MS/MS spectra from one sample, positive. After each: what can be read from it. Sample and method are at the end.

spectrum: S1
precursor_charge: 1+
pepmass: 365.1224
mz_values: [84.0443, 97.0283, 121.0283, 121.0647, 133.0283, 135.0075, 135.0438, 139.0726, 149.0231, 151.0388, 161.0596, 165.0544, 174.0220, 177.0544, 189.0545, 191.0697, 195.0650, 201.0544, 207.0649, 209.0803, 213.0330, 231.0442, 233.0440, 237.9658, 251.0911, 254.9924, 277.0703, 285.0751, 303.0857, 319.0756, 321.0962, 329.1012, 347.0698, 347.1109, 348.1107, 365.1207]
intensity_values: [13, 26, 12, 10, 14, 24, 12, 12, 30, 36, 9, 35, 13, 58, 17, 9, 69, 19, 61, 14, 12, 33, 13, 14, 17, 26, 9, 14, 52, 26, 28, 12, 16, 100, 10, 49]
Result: Ion formula probably C18H21O8+. Eluted at 2.7 min.
Assigned peaks: 97.0283: C5H5O2+ | 121.0283: C7H5O2+ | 121.0647: C8H9O+ | 133.0283: C8H5O2+ | 135.0438: C8H7O2+ | 149.0231: C8H5O3+ | 151.0388: C8H7O3+ | 161.0596: C10H9O2+ | 165.0544: C9H9O3+ | 177.0544: C10H9O3+ | 189.0545: C11H9O3+ | 191.0697: C11H11O3+ | 195.0650: C10H11O4+ | 201.0544: C12H9O3+ | 207.0649: C11H11O4+ | 209.0803: C11H13O4+ | 233.0440: C12H9O5+ | 251.0911: C13H15O5+ | 277.0703: C14H13O6+ (loss of C4H8O2) | 285.0751: C16H13O5+ (loss of C2H8O3) | 303.0857: C16H15O6+ (loss of C2H6O2) | 321.0962: C16H17O7+ (loss of C2H4O) | 329.1012: C18H17O6+ (loss of 2 H2O) | 347.1109: C18H19O7+ (loss of H2O) | 365.1207: C18H21O8+ precursor

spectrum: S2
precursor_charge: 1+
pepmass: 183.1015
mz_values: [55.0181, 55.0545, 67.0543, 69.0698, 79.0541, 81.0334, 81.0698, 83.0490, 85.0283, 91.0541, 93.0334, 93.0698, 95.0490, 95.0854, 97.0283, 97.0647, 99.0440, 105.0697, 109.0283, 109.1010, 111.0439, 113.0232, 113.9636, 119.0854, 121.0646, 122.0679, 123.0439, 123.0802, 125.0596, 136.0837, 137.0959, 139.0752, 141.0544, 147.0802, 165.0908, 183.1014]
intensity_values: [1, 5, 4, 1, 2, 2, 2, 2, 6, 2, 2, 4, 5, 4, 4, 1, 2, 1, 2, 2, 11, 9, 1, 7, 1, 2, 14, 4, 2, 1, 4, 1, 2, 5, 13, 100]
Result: Ion formula C10H15O3+; adduct and structure open. Eluted at 2.5 min.
Assigned peaks: 55.0181: C3H3O+ | 55.0545: C4H7+ | 67.0543: C5H7+ | 69.0698: C5H9+ | 79.0541: C6H7+ | 81.0334: C5H5O+ | 81.0698: C6H9+ | 83.0490: C5H7O+ | 85.0283: C4H5O2+ (loss of C6H10O) | 91.0541: C7H7+ (loss of C3H8O3) | 93.0334: C6H5O+ (loss of C4H10O2) | 93.0698: C7H9+ (loss of C3H6O3) | 95.0490: C6H7O+ (loss of C4H8O2) | 95.0854: C7H11+ (loss of C3H4O3) | 97.0283: C5H5O2+ (loss of C5H10O) | 97.0647: C6H9O+ (loss of C4H6O2) | 99.0440: C5H7O2+ (loss of C5H8O) | 105.0697: C8H9+ (loss of C2H6O3) | 109.0283: C6H5O2+ (loss of C4H10O) | 109.1010: C8H13+ (loss of C2H2O3) | 111.0439: C6H7O2+ (loss of C4H8O) | 113.0232: C5H5O3+ (loss of C5H10) | 119.0854: C9H11+ (loss of CH2O2 + H2O) | 121.0646: C8H9O+ (loss of C2H6O2) | 123.0439: C7H7O2+ (loss of C3H8O) | 123.0802: C8H11O+ (loss of C2H4O2) | 125.0596: C7H9O2+ (loss of C3H6O) | 137.0959: C9H13O+ (loss of CH2O2) | 139.0752: C8H11O2+ (loss of C2H4O) | 141.0544: C7H9O3+ (loss of C3H6) | 147.0802: C10H11O+ (loss of 2 H2O) | 165.0908: C10H13O2+ (loss of H2O) | 183.1014: C10H15O3+ precursor

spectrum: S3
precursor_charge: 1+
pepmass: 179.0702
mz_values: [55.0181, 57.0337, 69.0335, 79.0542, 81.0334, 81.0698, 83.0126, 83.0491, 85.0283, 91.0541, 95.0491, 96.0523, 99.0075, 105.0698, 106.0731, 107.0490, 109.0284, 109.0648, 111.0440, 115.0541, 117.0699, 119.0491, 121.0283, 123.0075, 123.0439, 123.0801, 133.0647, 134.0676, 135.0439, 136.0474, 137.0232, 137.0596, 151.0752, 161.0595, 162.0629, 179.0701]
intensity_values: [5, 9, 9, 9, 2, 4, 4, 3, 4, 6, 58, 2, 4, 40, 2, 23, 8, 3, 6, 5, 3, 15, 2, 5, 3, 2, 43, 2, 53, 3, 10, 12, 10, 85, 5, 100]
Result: Ion formula C10H11O3+; adduct and structure open. Eluted at 2.7 min.
Assigned peaks: 55.0181: C3H3O+ | 57.0337: C3H5O+ | 69.0335: C4H5O+ | 79.0542: C6H7+ | 81.0698: C6H9+ (loss of C4H2O3) | 83.0126: C4H3O2+ (loss of C6H8O) | 85.0283: C4H5O2+ (loss of C6H6O) | 91.0541: C7H7+ (loss of C3H4O3) | 95.0491: C6H7O+ (loss of C4H4O2) | 99.0075: C4H3O3+ (loss of C6H8) | 105.0698: C8H9+ (loss of C2H2O3) | 107.0490: C7H7O+ (loss of C3H4O2) | 109.0284: C6H5O2+ (loss of C4H6O) | 111.0440: C6H7O2+ (loss of C4H4O) | 115.0541: C9H7+ (loss of CH2O2 + H2O) | 119.0491: C8H7O+ (loss of C2H4O2) | 133.0647: C9H9O+ (loss of CH2O2) | 135.0439: C8H7O2+ (loss of C2H4O) | 137.0232: C7H5O3+ (loss of C3H6) | 137.0596: C8H9O2+ (loss of C2H2O) | 151.0752: C9H11O2+ (loss of CO) | 161.0595: C10H9O2+ (loss of H2O) | 179.0701: C10H11O3+ precursor

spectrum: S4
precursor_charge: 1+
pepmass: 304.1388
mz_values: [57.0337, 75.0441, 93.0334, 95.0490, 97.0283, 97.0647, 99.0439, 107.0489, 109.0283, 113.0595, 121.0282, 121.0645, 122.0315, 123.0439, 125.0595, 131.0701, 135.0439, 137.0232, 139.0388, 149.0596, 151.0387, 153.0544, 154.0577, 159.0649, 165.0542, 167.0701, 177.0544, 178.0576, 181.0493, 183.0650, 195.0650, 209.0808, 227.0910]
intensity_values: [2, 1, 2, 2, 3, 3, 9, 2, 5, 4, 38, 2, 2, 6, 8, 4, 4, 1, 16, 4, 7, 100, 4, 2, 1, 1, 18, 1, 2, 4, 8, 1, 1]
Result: C13H22NO7+; most likely C13H18O7 as [M+NH4]+. No structure assigned. Eluted at 2.7 min.
Assigned peaks: 99.0439: C5H7O2+ | 109.0283: C6H5O2+ | 113.0595: C6H9O2+ | 121.0282: C7H5O2+ | 123.0439: C7H7O2+ | 125.0595: C7H9O2+ | 131.0701: C6H11O3+ | 139.0388: C7H7O3+ | 149.0596: C9H9O2+ | 151.0387: C8H7O3+ | 153.0544: C8H9O3+ | 177.0544: C10H9O3+ | 195.0650: C10H11O4+

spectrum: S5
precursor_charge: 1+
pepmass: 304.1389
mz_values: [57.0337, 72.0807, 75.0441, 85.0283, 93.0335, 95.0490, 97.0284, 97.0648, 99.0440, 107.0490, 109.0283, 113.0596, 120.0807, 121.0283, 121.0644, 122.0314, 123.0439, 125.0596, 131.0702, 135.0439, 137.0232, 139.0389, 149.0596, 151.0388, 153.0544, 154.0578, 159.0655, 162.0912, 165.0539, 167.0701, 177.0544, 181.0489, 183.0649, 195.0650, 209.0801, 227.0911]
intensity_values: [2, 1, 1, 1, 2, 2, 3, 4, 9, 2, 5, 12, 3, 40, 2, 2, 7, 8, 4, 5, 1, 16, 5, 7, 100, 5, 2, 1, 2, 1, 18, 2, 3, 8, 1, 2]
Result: C13H22NO7+; most likely C13H18O7 as [M+NH4]+. No structure assigned. Eluted at 2.5 min.
Assigned peaks: 99.0440: C5H7O2+ | 109.0283: C6H5O2+ | 113.0596: C6H9O2+ | 121.0283: C7H5O2+ | 123.0439: C7H7O2+ | 125.0596: C7H9O2+ | 135.0439: C8H7O2+ | 139.0389: C7H7O3+ | 149.0596: C9H9O2+ | 151.0388: C8H7O3+ | 153.0544: C8H9O3+ | 177.0544: C10H9O3+ | 195.0650: C10H11O4+

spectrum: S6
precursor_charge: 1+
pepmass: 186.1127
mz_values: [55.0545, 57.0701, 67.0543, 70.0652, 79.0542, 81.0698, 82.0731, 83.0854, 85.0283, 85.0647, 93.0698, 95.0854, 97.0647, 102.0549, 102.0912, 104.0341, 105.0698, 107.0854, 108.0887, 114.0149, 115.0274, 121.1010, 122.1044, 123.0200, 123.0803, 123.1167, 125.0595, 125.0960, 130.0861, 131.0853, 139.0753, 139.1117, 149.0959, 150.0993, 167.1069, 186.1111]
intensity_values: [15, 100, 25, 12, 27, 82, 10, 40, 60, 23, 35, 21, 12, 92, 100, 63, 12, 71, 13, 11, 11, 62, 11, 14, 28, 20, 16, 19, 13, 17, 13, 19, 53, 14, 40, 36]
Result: Ion formula C9H16NO3+; adduct and structure open. Eluted at 2.7 min.
Assigned peaks: 55.0545: C4H7+ | 57.0701: C4H9+ | 67.0543: C5H7+ | 70.0652: C4H8N+ | 79.0542: C6H7+ | 81.0698: C6H9+ | 83.0854: C6H11+ | 85.0283: C4H5O2+ | 85.0647: C5H9O+ | 93.0698: C7H9+ (loss of C2H7NO3) | 95.0854: C7H11+ (loss of C2H5NO3) | 97.0647: C6H9O+ (loss of C3H7NO2) | 102.0549: C4H8NO2+ (loss of C5H8O) | 102.0912: C5H12NO+ (loss of C4H4O2) | 104.0341: C3H6NO3+ (loss of C6H10) | 105.0698: C8H9+ (loss of CH7NO3) | 107.0854: C8H11+ (loss of CH5NO3) | 123.0803: C8H11O+ (loss of CH5NO2) | 125.0595: C7H9O2+ (loss of C2H7NO) | 125.0960: C8H13O+ (loss of CH3NO2) | 130.0861: C6H12NO2+ (loss of C3H4O) | 139.0753: C8H11O2+ (loss of CH5NO) | 186.1111: C9H16NO3+ precursor

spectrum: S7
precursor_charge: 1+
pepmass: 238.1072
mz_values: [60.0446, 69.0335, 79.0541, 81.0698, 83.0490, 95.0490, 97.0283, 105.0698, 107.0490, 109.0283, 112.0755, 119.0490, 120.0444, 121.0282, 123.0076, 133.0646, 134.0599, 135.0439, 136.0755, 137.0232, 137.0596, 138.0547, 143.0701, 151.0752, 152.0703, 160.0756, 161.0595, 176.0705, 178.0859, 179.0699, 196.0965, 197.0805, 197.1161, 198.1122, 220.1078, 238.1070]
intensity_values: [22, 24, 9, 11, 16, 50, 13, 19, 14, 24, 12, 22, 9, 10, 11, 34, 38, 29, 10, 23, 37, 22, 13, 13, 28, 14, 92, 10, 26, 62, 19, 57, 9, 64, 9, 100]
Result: Ion formula C12H16NO4+; adduct and structure open. Eluted at 2.7 min.
Assigned peaks: 60.0446: C2H6NO+ | 69.0335: C4H5O+ | 79.0541: C6H7+ | 81.0698: C6H9+ | 83.0490: C5H7O+ | 95.0490: C6H7O+ | 97.0283: C5H5O2+ | 105.0698: C8H9+ | 107.0490: C7H7O+ | 109.0283: C6H5O2+ | 112.0755: C6H10NO+ | 119.0490: C8H7O+ | 120.0444: C7H6NO+ | 121.0282: C7H5O2+ | 133.0646: C9H9O+ | 134.0599: C8H8NO+ | 135.0439: C8H7O2+ | 136.0755: C8H10NO+ | 137.0232: C7H5O3+ | 137.0596: C8H9O2+ | 138.0547: C7H8NO2+ | 143.0701: C7H11O3+ (loss of C5H5NO) | 151.0752: C9H11O2+ (loss of C3H5NO2) | 152.0703: C8H10NO2+ (loss of C4H6O2) | 160.0756: C10H10NO+ (loss of C2H6O3) | 161.0595: C10H9O2+ (loss of C2H7NO2) | 176.0705: C10H10NO2+ (loss of C2H6O2) | 178.0859: C10H12NO2+ (loss of C2H4O2) | 179.0699: C10H11O3+ (loss of C2H5NO) | 196.0965: C10H14NO3+ (loss of C2H2O) | 197.0805: C10H13O4+ (loss of C2H3N) | 238.1070: C12H16NO4+ precursor

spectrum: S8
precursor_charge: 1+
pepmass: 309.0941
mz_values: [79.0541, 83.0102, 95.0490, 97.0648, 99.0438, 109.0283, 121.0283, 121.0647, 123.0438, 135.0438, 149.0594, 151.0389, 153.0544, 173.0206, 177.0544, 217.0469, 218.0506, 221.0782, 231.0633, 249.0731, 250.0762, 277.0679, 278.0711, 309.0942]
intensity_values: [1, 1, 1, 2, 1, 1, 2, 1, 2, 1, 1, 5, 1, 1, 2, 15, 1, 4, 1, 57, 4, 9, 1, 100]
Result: C13H18NaO7+; most likely C13H18O7 as [M+Na]+. No structure assigned. Eluted at 2.6 min.
Assigned peaks: 151.0389: C8H7O3+ | 217.0469: C10H10NaO4+ (loss of C3H8O3) | 221.0782: C10H14NaO4+ (loss of C3H4O3) | 249.0731: C11H14NaO5+ (loss of C2H4O2) | 277.0679: C12H14NaO6+ (loss of CH4O) | 309.0942: C13H18NaO7+ precursor

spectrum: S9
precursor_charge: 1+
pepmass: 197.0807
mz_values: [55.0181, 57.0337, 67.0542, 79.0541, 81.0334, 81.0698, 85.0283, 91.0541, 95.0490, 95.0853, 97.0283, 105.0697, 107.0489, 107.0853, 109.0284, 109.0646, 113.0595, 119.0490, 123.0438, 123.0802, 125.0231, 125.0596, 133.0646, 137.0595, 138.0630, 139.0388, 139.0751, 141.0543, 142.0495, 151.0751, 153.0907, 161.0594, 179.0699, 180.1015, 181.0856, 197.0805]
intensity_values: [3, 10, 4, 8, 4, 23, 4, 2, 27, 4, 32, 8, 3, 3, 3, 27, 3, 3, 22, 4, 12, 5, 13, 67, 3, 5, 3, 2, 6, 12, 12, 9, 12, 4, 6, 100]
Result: C10H13O4+; most likely C10H12O4 as [M+H]+. No structure assigned. Eluted at 2.7 min.
Assigned peaks: 55.0181: C3H3O+ | 57.0337: C3H5O+ | 67.0542: C5H7+ | 79.0541: C6H7+ | 81.0334: C5H5O+ | 81.0698: C6H9+ | 85.0283: C4H5O2+ | 95.0490: C6H7O+ | 95.0853: C7H11+ | 97.0283: C5H5O2+ | 105.0697: C8H9+ (loss of C2H4O4) | 107.0489: C7H7O+ (loss of C3H6O3) | 109.0284: C6H5O2+ (loss of C4H8O2) | 109.0646: C7H9O+ (loss of C3H4O3) | 113.0595: C6H9O2+ (loss of C4H4O2) | 119.0490: C8H7O+ (loss of C2H6O3) | 123.0438: C7H7O2+ (loss of C3H6O2) | 123.0802: C8H11O+ (loss of C2H2O3) | 125.0231: C6H5O3+ (loss of C4H8O) | 125.0596: C7H9O2+ (loss of C3H4O2) | 133.0646: C9H9O+ (loss of CH2O2 + H2O) | 137.0595: C8H9O2+ (loss of C2H4O2) | 139.0388: C7H7O3+ (loss of C3H6O) | 139.0751: C8H11O2+ (loss of C2H2O2) | 151.0751: C9H11O2+ (loss of CH2O2) | 153.0907: C9H13O2+ (loss of CO2) | 161.0594: C10H9O2+ (loss of 2 H2O) | 179.0699: C10H11O3+ (loss of H2O) | 197.0805: C10H13O4+ precursor

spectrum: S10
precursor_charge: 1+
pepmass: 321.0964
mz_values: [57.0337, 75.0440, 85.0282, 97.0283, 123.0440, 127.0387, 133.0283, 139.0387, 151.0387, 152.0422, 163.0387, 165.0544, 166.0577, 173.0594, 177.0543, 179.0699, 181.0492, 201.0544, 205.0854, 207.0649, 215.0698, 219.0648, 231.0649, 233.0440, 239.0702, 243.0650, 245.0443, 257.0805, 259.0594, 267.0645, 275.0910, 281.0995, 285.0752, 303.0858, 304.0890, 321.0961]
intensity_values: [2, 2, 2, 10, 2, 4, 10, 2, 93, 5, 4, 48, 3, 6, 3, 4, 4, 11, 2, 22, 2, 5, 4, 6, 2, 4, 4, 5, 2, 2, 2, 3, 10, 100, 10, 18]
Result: Ion formula C16H17O7+; adduct and structure open. Eluted at 2.7 min.
Assigned peaks: 97.0283: C5H5O2+ | 133.0283: C8H5O2+ | 151.0387: C8H7O3+ | 163.0387: C9H7O3+ | 165.0544: C9H9O3+ | 173.0594: C11H9O2+ | 181.0492: C9H9O4+ | 201.0544: C12H9O3+ | 207.0649: C11H11O4+ | 219.0648: C12H11O4+ | 233.0440: C12H9O5+ (loss of C4H8O2) | 257.0805: C15H13O4+ (loss of CH2O2 + H2O) | 285.0752: C16H13O5+ (loss of 2 H2O) | 303.0858: C16H15O6+ (loss of H2O) | 321.0961: C16H17O7+ precursor

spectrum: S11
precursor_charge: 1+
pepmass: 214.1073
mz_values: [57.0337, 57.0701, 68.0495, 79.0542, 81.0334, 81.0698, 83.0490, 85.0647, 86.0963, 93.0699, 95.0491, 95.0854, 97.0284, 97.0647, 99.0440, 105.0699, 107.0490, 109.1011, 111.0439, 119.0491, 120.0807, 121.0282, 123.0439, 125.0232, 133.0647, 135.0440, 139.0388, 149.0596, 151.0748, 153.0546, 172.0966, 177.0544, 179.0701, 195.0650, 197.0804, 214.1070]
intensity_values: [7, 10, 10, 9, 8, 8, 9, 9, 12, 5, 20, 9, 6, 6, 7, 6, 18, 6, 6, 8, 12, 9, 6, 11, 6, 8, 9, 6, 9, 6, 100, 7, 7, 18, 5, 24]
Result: Ion formula C10H16NO4+; adduct and structure open. Eluted at 2.7 min.
Assigned peaks: 57.0337: C3H5O+ | 57.0701: C4H9+ | 79.0542: C6H7+ | 81.0334: C5H5O+ | 81.0698: C6H9+ | 83.0490: C5H7O+ | 85.0647: C5H9O+ | 93.0699: C7H9+ | 95.0491: C6H7O+ | 95.0854: C7H11+ | 97.0284: C5H5O2+ | 97.0647: C6H9O+ | 99.0440: C5H7O2+ | 105.0699: C8H9+ | 107.0490: C7H7O+ | 109.1011: C8H13+ | 111.0439: C6H7O2+ | 119.0491: C8H7O+ (loss of C2H9NO3) | 121.0282: C7H5O2+ (loss of C3H11NO2) | 123.0439: C7H7O2+ (loss of C3H9NO2) | 125.0232: C6H5O3+ (loss of C4H11NO) | 133.0647: C9H9O+ (loss of CH7NO3) | 135.0440: C8H7O2+ (loss of C2H9NO2) | 139.0388: C7H7O3+ (loss of C3H9NO) | 149.0596: C9H9O2+ (loss of CH7NO2) | 151.0748: C9H11O2+ (loss of CH5NO2) | 153.0546: C8H9O3+ (loss of C2H7NO) | 172.0966: C8H14NO3+ (loss of C2H2O) | 179.0701: C10H11O3+ (loss of H2O + NH3) | 197.0804: C10H13O4+ (loss of NH3) | 214.1070: C10H16NO4+ precursor

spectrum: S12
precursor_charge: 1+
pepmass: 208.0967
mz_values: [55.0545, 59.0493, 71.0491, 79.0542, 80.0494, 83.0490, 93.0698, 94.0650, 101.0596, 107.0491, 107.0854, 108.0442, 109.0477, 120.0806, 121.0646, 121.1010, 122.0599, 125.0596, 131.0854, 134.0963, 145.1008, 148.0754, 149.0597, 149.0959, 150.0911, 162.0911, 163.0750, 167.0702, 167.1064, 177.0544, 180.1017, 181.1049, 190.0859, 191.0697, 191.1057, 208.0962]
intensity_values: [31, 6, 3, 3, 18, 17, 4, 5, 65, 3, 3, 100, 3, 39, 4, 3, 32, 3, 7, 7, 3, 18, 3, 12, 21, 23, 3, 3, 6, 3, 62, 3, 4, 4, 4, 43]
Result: Ion formula C11H14NO3+; adduct and structure open. Eluted at 2.6 min.
Assigned peaks: 55.0545: C4H7+ | 59.0493: C3H7O+ | 80.0494: C5H6N+ | 83.0490: C5H7O+ | 94.0650: C6H8N+ | 101.0596: C5H9O2+ | 108.0442: C6H6NO+ | 120.0806: C8H10N+ (loss of C3H4O3) | 121.0646: C8H9O+ (loss of C3H5NO2) | 122.0599: C7H8NO+ (loss of C4H6O2) | 131.0854: C10H11+ (loss of CH3NO3) | 134.0963: C9H12N+ (loss of C2H2O3) | 148.0754: C9H10NO+ (loss of C2H4O2) | 149.0959: C10H13O+ (loss of CHNO2) | 150.0911: C9H12NO+ (loss of C2H2O2) | 162.0911: C10H12NO+ (loss of CH2O2) | 180.1017: C10H14NO2+ (loss of CO) | 190.0859: C11H12NO2+ (loss of H2O) | 208.0962: C11H14NO3+ precursor

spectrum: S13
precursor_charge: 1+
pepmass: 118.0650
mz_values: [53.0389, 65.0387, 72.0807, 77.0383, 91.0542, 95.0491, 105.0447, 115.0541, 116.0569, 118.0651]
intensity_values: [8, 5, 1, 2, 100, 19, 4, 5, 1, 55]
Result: Ion formula C8H8N+; adduct and structure open. Eluted at 2.6 min.
Assigned peaks: 53.0389: C4H5+ (loss of C4H3N) | 65.0387: C5H5+ (loss of C3H3N) | 91.0542: C7H7+ (loss of HCN) | 118.0651: C8H8N+ precursor

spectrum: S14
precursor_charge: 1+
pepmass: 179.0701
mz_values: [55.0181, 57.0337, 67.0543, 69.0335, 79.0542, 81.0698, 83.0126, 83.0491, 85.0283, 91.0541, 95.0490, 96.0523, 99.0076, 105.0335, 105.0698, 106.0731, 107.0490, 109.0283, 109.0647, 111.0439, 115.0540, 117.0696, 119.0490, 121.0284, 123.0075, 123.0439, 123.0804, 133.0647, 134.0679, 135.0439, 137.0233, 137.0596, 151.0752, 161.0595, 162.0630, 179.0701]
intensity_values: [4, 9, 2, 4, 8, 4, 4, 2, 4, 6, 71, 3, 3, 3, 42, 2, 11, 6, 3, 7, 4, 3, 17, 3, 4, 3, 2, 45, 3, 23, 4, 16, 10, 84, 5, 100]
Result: Ion formula C10H11O3+; adduct and structure open. Eluted at 2.5 min.
Assigned peaks: 55.0181: C3H3O+ | 57.0337: C3H5O+ | 69.0335: C4H5O+ | 79.0542: C6H7+ | 81.0698: C6H9+ (loss of C4H2O3) | 83.0126: C4H3O2+ (loss of C6H8O) | 85.0283: C4H5O2+ (loss of C6H6O) | 91.0541: C7H7+ (loss of C3H4O3) | 95.0490: C6H7O+ (loss of C4H4O2) | 105.0698: C8H9+ (loss of C2H2O3) | 107.0490: C7H7O+ (loss of C3H4O2) | 109.0283: C6H5O2+ (loss of C4H6O) | 111.0439: C6H7O2+ (loss of C4H4O) | 115.0540: C9H7+ (loss of CH2O2 + H2O) | 117.0696: C9H9+ (loss of CH2O3) | 119.0490: C8H7O+ (loss of C2H4O2) | 133.0647: C9H9O+ (loss of CH2O2) | 135.0439: C8H7O2+ (loss of C2H4O) | 137.0233: C7H5O3+ (loss of C3H6) | 137.0596: C8H9O2+ (loss of C2H2O) | 151.0752: C9H11O2+ (loss of CO) | 161.0595: C10H9O2+ (loss of H2O) | 179.0701: C10H11O3+ precursor

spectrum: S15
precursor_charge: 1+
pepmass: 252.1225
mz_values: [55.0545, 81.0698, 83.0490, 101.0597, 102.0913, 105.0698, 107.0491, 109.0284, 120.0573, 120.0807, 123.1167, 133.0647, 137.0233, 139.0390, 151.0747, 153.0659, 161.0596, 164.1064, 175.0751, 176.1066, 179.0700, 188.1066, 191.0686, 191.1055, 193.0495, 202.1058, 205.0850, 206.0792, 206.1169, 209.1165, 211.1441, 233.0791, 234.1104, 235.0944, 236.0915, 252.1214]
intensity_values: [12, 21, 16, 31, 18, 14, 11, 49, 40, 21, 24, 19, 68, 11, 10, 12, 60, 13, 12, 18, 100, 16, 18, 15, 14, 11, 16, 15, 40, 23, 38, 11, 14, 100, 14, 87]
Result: Ion formula C13H18NO4+; adduct and structure open. Eluted at 2.6 min.
Assigned peaks: 55.0545: C4H7+ | 81.0698: C6H9+ | 83.0490: C5H7O+ | 101.0597: C5H9O2+ | 105.0698: C8H9+ | 107.0491: C7H7O+ | 109.0284: C6H5O2+ | 120.0573: C8H8O+• | 123.1167: C9H15+ | 133.0647: C9H9O+ | 137.0233: C7H5O3+ | 139.0390: C7H7O3+ | 151.0747: C9H11O2+ | 161.0596: C10H9O2+ (loss of C3H9NO2) | 164.1064: C10H14NO+ (loss of C3H4O3) | 175.0751: C11H11O2+ (loss of C2H7NO2) | 176.1066: C11H14NO+ (loss of C2H4O3) | 179.0700: C10H11O3+ (loss of C3H7NO) | 188.1066: C12H14NO+ (loss of CH2O2 + H2O) | 191.1055: C12H15O2+ (loss of CH3NO2) | 193.0495: C10H9O4+ (loss of C3H9N) | 205.0850: C12H13O3+ (loss of CH5NO) | 206.1169: C12H16NO2+ (loss of CH2O2) | 209.1165: C12H17O3+ (loss of HNCO) | 236.0915: C12H14NO4+ (loss of CH4) | 252.1214: C13H18NO4+ precursor

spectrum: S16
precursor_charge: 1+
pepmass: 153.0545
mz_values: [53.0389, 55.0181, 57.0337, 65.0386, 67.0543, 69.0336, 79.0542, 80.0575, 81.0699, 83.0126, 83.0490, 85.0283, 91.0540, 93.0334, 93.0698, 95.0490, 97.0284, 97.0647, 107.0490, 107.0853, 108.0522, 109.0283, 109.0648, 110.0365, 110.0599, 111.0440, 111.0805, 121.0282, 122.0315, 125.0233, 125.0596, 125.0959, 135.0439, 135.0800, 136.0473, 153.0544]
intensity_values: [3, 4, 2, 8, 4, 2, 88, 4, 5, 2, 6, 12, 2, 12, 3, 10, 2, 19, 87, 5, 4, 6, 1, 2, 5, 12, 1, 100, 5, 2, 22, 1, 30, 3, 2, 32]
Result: Ion formula C8H9O3+; adduct and structure open. Eluted at 2.6 min.
Assigned peaks: 65.0386: C5H5+ (loss of C3H4O3) | 67.0543: C5H7+ (loss of C3H2O3) | 79.0542: C6H7+ (loss of C2H2O3) | 81.0699: C6H9+ (loss of C2O3) | 83.0490: C5H7O+ (loss of C3H2O2) | 85.0283: C4H5O2+ (loss of C4H4O) | 93.0334: C6H5O+ (loss of C2H4O2) | 95.0490: C6H7O+ (loss of C2H2O2) | 97.0647: C6H9O+ (loss of C2O2) | 107.0490: C7H7O+ (loss of CH2O2) | 109.0283: C6H5O2+ (loss of C2H4O) | 111.0440: C6H7O2+ (loss of C2H2O) | 121.0282: C7H5O2+ (loss of CH4O) | 125.0596: C7H9O2+ (loss of CO) | 135.0439: C8H7O2+ (loss of H2O) | 153.0544: C8H9O3+ precursor

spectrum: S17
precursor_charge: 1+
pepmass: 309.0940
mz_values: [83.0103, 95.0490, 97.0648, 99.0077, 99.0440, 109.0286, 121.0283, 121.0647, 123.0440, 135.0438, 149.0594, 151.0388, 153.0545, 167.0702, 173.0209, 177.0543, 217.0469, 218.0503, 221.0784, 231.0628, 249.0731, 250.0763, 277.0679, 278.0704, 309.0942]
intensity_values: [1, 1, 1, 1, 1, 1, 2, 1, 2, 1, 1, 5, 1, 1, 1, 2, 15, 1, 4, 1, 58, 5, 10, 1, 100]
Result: C13H18NaO7+; most likely C13H18O7 as [M+Na]+. No structure assigned. Eluted at 2.7 min.
Assigned peaks: 151.0388: C8H7O3+ | 217.0469: C10H10NaO4+ (loss of C3H8O3) | 221.0784: C10H14NaO4+ (loss of C3H4O3) | 249.0731: C11H14NaO5+ (loss of C2H4O2) | 277.0679: C12H14NaO6+ (loss of CH4O) | 309.0942: C13H18NaO7+ precursor

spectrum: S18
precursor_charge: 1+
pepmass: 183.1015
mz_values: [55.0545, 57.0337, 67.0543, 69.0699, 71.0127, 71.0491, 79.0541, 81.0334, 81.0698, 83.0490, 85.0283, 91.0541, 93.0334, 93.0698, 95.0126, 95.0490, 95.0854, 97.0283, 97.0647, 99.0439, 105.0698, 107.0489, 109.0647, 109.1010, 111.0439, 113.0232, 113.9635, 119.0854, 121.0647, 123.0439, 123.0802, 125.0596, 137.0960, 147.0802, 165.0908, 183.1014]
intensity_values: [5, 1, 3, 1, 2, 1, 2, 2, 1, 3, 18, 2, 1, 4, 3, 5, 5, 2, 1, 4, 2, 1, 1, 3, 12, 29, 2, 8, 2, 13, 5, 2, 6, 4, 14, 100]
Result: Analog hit: 6-Pentyl-2H-pyran-2-one | CCCCCc1cccc(=O)o1 | [M+H]+ | delta +15.9949 | +O. That gives C10H14O3 ([M+H]+). The link is tentative. Eluted at 2.7 min.
Assigned peaks: 55.0545: C4H7+ | 57.0337: C3H5O+ | 67.0543: C5H7+ | 69.0699: C5H9+ | 71.0127: C3H3O2+ | 71.0491: C4H7O+ | 79.0541: C6H7+ | 81.0334: C5H5O+ | 81.0698: C6H9+ | 83.0490: C5H7O+ | 85.0283: C4H5O2+ (loss of C6H10O) | 91.0541: C7H7+ (loss of C3H8O3) | 93.0334: C6H5O+ (loss of C4H10O2) | 93.0698: C7H9+ (loss of C3H6O3) | 95.0490: C6H7O+ (loss of C4H8O2) | 95.0854: C7H11+ (loss of C3H4O3) | 97.0283: C5H5O2+ (loss of C5H10O) | 97.0647: C6H9O+ (loss of C4H6O2) | 99.0439: C5H7O2+ (loss of C5H8O) | 105.0698: C8H9+ (loss of C2H6O3) | 107.0489: C7H7O+ (loss of C3H8O2) | 109.0647: C7H9O+ (loss of C3H6O2) | 111.0439: C6H7O2+ (loss of C4H8O) | 113.0232: C5H5O3+ (loss of C5H10) | 121.0647: C8H9O+ (loss of C2H6O2) | 123.0439: C7H7O2+ (loss of C3H8O) | 123.0802: C8H11O+ (loss of C2H4O2) | 137.0960: C9H13O+ (loss of CH2O2) | 147.0802: C10H11O+ (loss of 2 H2O) | 165.0908: C10H13O2+ (loss of H2O) | 183.1014: C10H15O3+ precursor

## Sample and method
Organism or sample type: Alternaria
Instrument: Q Exactive
Study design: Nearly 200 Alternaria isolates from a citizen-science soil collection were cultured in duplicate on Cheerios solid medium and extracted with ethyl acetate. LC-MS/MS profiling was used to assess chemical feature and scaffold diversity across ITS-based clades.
Material: fungal culture extract
Method: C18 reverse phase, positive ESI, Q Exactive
Extract: ethyl acetate
Time: 3 weeks
Project: Chemical and Genetic Fungal Diversity
Accession: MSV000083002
